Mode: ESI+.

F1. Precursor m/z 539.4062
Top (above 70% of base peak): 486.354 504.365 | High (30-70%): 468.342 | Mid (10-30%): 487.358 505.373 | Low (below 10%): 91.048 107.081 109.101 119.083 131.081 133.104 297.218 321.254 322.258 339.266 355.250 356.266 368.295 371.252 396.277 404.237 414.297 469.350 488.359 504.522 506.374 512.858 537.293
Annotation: C30H55N2O6+; most likely C30H51NO6 as [M+NH4]+. No structure assigned. It comes off at 19.0 min.

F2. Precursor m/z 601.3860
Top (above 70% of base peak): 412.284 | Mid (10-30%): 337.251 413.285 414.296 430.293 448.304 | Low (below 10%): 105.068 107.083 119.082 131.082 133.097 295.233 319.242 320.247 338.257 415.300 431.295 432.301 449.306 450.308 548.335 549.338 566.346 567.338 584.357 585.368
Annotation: C34H53N2O7+; most likely C34H49NO7 as [M+NH4]+. No structure assigned. Class: Steroids and steroid derivatives. It comes off at 20.9 min.
Chance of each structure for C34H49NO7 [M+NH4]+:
  CC(CCC(=O)NCC(=O)O)C1CCC2C3C(O)CC4CC(OC(=O)Cc5ccccc5)CCC4(C)C3CC(O)C12C (in silico), p=0.09
  CC(CCC(=O)NCC(=O)O)C1CCC2C3C(O)CC4CC(O)CCC4(C)C3CC(OC(=O)Cc3ccccc3)C12C (in silico), p=0.05
  other, p=0.86

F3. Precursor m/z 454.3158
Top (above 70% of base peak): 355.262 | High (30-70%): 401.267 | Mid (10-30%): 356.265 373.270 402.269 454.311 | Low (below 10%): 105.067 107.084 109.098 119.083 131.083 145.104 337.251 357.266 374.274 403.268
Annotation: C25H44NO6+; most likely C25H40O6 as [M+NH4]+. No structure assigned. Class: Steroids and steroid derivatives. It comes off at 19.5 min.
Chance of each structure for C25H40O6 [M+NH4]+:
  CC(CCC(=O)O)C1CCC2C3C(O)CC4CC(OC=O)CCC4(C)C3CC(O)C12C (in silico), p=0.08
  CC(CC(C(=O)O)C(=O)O)C1CCC2C3CCC4CC(O)CCC4(C)C3CC(O)C12C, p=0.06
  other, p=0.86

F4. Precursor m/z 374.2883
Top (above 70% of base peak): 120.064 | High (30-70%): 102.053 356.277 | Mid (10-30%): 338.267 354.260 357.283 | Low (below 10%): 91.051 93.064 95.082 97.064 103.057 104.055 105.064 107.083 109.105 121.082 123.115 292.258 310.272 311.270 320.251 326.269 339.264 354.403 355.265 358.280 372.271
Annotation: Level 3: related to the [M+H]+ ion of Thr-C15:0, CCCCCCCCCCCCCCC(=O)NC(C(=O)O)C(C)O, with +CH2O (+30.0106 Da). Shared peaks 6, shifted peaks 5. Formula C20H39NO5, [M+H]+. The link is tentative. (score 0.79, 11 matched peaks). It comes off at 19.1 min.

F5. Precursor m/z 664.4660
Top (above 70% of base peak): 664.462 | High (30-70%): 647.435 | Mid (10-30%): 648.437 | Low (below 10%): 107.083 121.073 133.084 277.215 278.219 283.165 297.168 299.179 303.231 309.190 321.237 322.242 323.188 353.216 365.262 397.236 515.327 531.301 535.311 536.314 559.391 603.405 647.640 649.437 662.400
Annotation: C34H66NO11+; most likely C34H62O11 as [M+NH4]+. No structure assigned. It comes off at 24.0 min.
Chance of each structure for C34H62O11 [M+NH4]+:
  Oxtoxynol-10, CC(C)(C)CC(C)(C)c1ccc(OCCOCCOCCOCCOCCOCCOCCOCCOCCOCCO)cc1, p=0.48
  CCCCCC(C)(C)c1ccc(OCCOCCOCCOCCOCCOCCOCCOCCOCCOCCO)cc1, p=0.07
  CCCCCCCCc1ccc(OCCOCCOCCOCCOCCOCCOCCOCCOCCOCCO)cc1, p=0.04
  CCCCCCCCc1ccccc1OCCOCCOCCOCCOCCOCCOCCOCCOCCOCCO, p=0.04
  other, p=0.37

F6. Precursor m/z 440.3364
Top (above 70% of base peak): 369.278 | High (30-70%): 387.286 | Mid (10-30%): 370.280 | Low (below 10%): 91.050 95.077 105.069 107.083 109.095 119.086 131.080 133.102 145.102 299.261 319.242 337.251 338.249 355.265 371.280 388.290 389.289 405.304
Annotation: The ion is C25H46NO5+. Class: Steroids and steroid derivatives. It comes off at 20.4 min.

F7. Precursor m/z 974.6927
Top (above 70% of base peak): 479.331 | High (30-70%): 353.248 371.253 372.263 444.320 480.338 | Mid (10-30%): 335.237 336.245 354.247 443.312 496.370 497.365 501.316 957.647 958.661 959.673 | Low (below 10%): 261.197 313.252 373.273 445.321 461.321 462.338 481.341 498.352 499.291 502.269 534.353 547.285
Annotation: C56H96NO12+; most likely C28H46O6 as [2M+NH4]+. No structure assigned. Class: Steroids and steroid derivatives. This ion alone may not settle the call. It comes off at 21.9 min.

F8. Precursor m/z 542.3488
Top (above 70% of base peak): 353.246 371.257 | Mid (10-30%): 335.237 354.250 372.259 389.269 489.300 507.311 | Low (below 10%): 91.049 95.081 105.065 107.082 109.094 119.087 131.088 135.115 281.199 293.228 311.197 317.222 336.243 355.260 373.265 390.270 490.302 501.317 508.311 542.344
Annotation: C32H48NO6+; most likely C32H44O6 as [M+NH4]+. No structure assigned. Class: Steroids and steroid derivatives. It comes off at 21.9 min.

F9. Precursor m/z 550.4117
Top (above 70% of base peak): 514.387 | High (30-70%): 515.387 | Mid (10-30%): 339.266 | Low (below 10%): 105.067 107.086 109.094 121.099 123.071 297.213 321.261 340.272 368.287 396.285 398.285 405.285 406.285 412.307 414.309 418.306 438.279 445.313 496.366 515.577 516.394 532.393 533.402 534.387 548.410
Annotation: C32H56NO6+; most likely C32H55NO6 as [M+H]+. No structure assigned. It comes off at 23.6 min.

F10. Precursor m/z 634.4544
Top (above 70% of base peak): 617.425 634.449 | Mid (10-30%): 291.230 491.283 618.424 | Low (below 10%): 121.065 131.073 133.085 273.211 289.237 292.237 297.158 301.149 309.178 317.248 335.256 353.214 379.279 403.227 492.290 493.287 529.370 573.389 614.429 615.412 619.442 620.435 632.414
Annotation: The ion is C33H64NO10+. It comes off at 25.0 min.

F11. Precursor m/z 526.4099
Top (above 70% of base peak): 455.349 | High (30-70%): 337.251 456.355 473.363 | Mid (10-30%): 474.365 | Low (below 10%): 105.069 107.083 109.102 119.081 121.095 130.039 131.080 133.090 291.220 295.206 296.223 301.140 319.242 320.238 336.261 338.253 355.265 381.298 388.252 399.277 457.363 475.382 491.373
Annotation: C30H56NO6+; most likely C30H52O6 as [M+NH4]+. No structure assigned. Class: Steroids and steroid derivatives. It comes off at 25.0 min.
Chance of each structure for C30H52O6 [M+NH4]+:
  CCCCOCCOC(=O)CCC(C)C1CCC2C3C(O)CC4CC(O)CCC4(C)C3CC(O)C12C, p=0.30
  CC(CCC(=O)O)C1CCC2C3C(O)CC4CC(O)CC(C(C)OC(C)(C)C)C4(C)C3CC(O)C12C, p=0.09
  CCCCOC(C)OC(=O)CCC(C)C1CCC2C3C(O)CC4CC(O)CCC4(C)C3CC(O)C12C, p=0.05
  other, p=0.56

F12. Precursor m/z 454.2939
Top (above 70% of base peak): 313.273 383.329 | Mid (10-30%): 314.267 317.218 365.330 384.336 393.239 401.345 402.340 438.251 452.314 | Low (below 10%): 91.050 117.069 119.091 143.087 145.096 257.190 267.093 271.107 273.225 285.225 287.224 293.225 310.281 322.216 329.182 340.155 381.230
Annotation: Level 3: LPE 16:0 | C21H44NO7P | [M+H]+. It comes off at 21.8 min.

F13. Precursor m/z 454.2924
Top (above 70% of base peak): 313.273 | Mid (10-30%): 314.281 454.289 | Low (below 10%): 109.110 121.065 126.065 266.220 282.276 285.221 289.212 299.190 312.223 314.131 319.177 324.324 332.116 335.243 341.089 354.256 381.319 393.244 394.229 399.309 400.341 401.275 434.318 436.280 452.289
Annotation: Level 3: LPE 16:0 | C21H44NO7P | [M+H]+. It comes off at 22.2 min.

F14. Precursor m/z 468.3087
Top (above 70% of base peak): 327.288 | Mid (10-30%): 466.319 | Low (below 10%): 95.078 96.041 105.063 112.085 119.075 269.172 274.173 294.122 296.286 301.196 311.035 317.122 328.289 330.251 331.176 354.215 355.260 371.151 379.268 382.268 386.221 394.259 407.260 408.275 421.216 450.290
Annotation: LPE 17:0, C22H46NO7P, [M+H]+; lysophosphatidylethanolamine by its class-specific fragments. It comes off at 23.2 min.

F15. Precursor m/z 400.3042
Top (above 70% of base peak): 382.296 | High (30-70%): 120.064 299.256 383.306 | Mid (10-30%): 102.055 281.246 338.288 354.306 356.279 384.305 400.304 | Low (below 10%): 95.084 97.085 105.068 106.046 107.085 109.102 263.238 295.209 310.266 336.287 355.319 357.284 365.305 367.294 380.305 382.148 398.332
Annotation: C22H42NO5+; most likely C22H41NO5 as [M+H]+. No structure assigned. Class: Carboxylic acids and derivatives. It comes off at 21.2 min.
Chance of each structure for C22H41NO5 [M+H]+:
  CCCCCCCCCC(=O)CCCCCCCC(=O)NC(C(=O)O)C(C)O (in silico), p=0.11
  CCCCCCCCCCC(=O)CCCCCCC(=O)NC(C(=O)O)C(C)O (in silico), p=0.04
  other, p=0.85

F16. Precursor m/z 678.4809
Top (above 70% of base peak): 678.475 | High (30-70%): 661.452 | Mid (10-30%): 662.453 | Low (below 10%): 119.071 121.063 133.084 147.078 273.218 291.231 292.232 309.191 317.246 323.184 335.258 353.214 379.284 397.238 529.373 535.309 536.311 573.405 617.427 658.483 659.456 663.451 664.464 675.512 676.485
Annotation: C35H68NO11+; most likely C35H64O11 as [M+NH4]+. No structure assigned. It comes off at 25.0 min.
Chance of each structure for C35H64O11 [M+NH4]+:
  CCCCCCCCCc1ccc(OCCOCCOCCOCCOCCOCCOCCOCCOCCOCCO)cc1, p=0.49
  CC(C)CCCCCCc1ccc(OCCOCCOCCOCCOCCOCCOCCOCCOCCOCCO)cc1, p=0.04
  CCCCCCCCCc1ccccc1OCCOCCOCCOCCOCCOCCOCCOCCOCCOCCO, p=0.04
  CC(C)C(C)CC(C)(C)c1ccc(OCCOCCOCCOCCOCCOCCOCCOCCOCCOCCO)cc1, p=0.04
  CCCCCCC(C)(C)c1ccc(OCCOCCOCCOCCOCCOCCOCCOCCOCCOCCO)cc1, p=0.04
  other, p=0.35

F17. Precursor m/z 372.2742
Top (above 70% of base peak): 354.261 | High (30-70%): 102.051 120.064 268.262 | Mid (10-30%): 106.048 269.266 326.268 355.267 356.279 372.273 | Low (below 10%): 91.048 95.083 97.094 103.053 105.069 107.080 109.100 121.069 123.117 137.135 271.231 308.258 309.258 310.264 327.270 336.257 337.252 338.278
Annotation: C20H38NO5+; most likely C20H37NO5 as [M+H]+. No structure assigned. It comes off at 18.7 min.

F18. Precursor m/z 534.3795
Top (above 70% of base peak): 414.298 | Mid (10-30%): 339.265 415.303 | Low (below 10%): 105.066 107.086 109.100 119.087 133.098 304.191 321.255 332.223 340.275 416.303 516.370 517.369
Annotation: C31H52NO6+; most likely C31H51NO6 as [M+H]+. No structure assigned. Class: Steroids and steroid derivatives. It comes off at 25.1 min.
Chance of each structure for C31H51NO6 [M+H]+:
  CC(C)CC(=O)OC1CCC2(C)C(C1)CC(O)C1C2CCC2(C)C(C(C)CCC(=O)NCC(=O)O)CCC12 (in silico), p=0.08
  CCC(C)C(=O)OC1CCC2(C)C(CCC3C2CC(O)C2(C)C(C(C)CCC(=O)NCC(=O)O)CCC32)C1, p=0.05
  CC(C)CC(=O)OC1CCC2(C)C(CCC3C2CC(O)C2(C)C(C(C)CCC(=O)NCC(=O)O)CCC32)C1 (in silico), p=0.03
  other, p=0.84

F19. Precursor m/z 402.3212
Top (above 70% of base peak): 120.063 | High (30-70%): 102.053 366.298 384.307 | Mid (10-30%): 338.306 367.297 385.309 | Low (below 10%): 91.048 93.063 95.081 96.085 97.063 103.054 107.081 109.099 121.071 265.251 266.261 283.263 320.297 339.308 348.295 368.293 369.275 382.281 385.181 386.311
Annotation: C22H44NO5+; most likely C22H43NO5 as [M+H]+. No structure assigned. Class: Carboxylic acids and derivatives. It comes off at 20.4 min.

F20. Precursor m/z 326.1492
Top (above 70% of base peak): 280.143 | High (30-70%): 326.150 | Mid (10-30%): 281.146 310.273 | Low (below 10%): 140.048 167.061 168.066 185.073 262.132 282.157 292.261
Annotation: C18H20N3O3+; most likely C18H19N3O3 as [M+H]+. No structure assigned. It comes off at 19.9 min.
Chance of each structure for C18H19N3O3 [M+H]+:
  CC(C)CC(NC(=O)c1cc2c(cn1)[nH]c1ccccc12)C(=O)O, p=0.09
  CCC(C)C(NC(=O)c1cc2c(cn1)[nH]c1ccccc12)C(=O)O, p=0.05
  other, p=0.86

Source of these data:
Sample origin: Bacteria (unidentified marine isolate)
Instrument: micrOTOF-Q II
Extract: ethyl acetate
Material: bacterial culture extract
Medium: A1 liquid medium
Method: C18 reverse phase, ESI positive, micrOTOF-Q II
Insecticidal activity class: C
Project: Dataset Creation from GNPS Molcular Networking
